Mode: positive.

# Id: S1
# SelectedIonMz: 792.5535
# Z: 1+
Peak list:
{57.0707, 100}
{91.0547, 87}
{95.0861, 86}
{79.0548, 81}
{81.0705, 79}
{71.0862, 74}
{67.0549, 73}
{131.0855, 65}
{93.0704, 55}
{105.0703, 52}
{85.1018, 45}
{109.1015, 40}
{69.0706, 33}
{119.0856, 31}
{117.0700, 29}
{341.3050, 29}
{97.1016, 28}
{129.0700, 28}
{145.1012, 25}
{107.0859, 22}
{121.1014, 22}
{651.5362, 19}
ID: Ion formula C45H79NO8P+; adduct and structure open. Class: Glycerophospholipids. (p = 0.99). tR 6.8 min.
Annotated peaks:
57.0707 C4H9+
67.0549 C5H7+
69.0706 C5H9+
71.0862 C5H11+
79.0548 C6H7+
81.0705 C6H9+
85.1018 C6H13+
91.0547 C7H7+
93.0704 C7H9+
95.0861 C7H11+
97.1016 C7H13+
105.0703 C8H9+
107.0859 C8H11+
109.1015 C8H13+
117.0700 C9H9+
119.0856 C9H11+
121.1014 C9H13+
129.0700 C10H9+
131.0855 C10H11+
145.1012 C11H13+
341.3050 C21H41O3+
651.5362 C43H71O4+ (C2H8NO4P lost)

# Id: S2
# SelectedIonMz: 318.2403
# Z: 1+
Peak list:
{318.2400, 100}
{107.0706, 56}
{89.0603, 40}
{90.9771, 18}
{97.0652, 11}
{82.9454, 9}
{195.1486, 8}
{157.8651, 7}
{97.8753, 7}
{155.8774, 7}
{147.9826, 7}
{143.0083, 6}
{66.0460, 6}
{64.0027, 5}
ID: Ion formula C18H33NNaO2+; adduct and structure open. Another ion of the same compound would help confirm this. (p = 0.95). tR 6.7 min.
Annotated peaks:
97.0652 C6H9O+
318.2400 precursor

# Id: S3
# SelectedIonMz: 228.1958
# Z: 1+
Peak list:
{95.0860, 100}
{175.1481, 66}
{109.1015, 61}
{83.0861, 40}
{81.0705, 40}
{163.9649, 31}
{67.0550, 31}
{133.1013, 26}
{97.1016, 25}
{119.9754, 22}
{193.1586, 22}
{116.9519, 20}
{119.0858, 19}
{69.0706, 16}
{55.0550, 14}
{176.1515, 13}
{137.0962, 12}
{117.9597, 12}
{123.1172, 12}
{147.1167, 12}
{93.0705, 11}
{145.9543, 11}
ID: Ion formula C13H26NO2+; adduct and structure open. Class: Fatty Acyls. (p = 1.00). tR 7.0 min.
Annotated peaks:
55.0550 C4H7+ (C9H19NO2 lost)
67.0550 C5H7+ (C8H19NO2 lost)
69.0706 C5H9+ (C8H17NO2 lost)
81.0705 C6H9+ (C7H17NO2 lost)
83.0861 C6H11+ (C7H15NO2 lost)
93.0705 C7H9+ (C6H17NO2 lost)
95.0860 C7H11+ (C6H15NO2 lost)
97.1016 C7H13+ (C6H13NO2 lost)
109.1015 C8H13+ (C5H13NO2 lost)
119.0858 C9H11+ (C4H15NO2 lost)
123.1172 C9H15+ (C4H11NO2 lost)
133.1013 C10H13+ (C3H13NO2 lost)
147.1167 C11H15+ (C2H11NO2 lost)
175.1481 C13H19+ (2 H2O + NH3 lost)
193.1586 C13H21O+ (H2O + NH3 lost)

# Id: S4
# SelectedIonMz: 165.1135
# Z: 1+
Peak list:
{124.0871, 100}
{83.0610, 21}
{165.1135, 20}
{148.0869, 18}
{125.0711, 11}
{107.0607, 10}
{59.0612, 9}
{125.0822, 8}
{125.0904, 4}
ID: Ion formula C8H13N4+; adduct and structure open. (p = 1.00). tR 7.1 min.
Annotated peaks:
59.0612 C2H7N2+ (C6H6N2 lost)
83.0610 C4H7N2+ (C4H6N2 lost)
107.0607 C6H7N2+ (C2H6N2 lost)
124.0871 C6H10N3+ (C2H3N lost)
125.0822 C5H9N4+ (C3H4 lost)
148.0869 C8H10N3+ (NH3 lost)
165.1135 precursor

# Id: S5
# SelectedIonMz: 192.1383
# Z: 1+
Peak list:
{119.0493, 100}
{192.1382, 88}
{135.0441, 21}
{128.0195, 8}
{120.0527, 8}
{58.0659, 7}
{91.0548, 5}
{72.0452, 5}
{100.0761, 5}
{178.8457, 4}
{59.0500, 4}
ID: Ion formula C12H18NO+; adduct and structure open. Class: Benzene and substituted derivatives. (p = 1.00). tR 6.8 min.
Annotated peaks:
58.0659 C3H8N+ (C9H10O lost)
59.0500 C3H7O+ (C9H11N lost)
72.0452 C3H6NO+ (C9H12 lost)
91.0548 C7H7+ (C5H11NO lost)
100.0761 C5H10NO+ (C7H8 lost)
119.0493 C8H7O+ (C4H11N lost)
192.1382 precursor

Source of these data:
Sample origin: Homo sapiens
Mass spectrometer: Q Exactive
Study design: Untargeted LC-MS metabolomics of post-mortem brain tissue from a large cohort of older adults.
Material: brain tissue
Study: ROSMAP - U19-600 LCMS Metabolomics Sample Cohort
Keywords: brain
Repository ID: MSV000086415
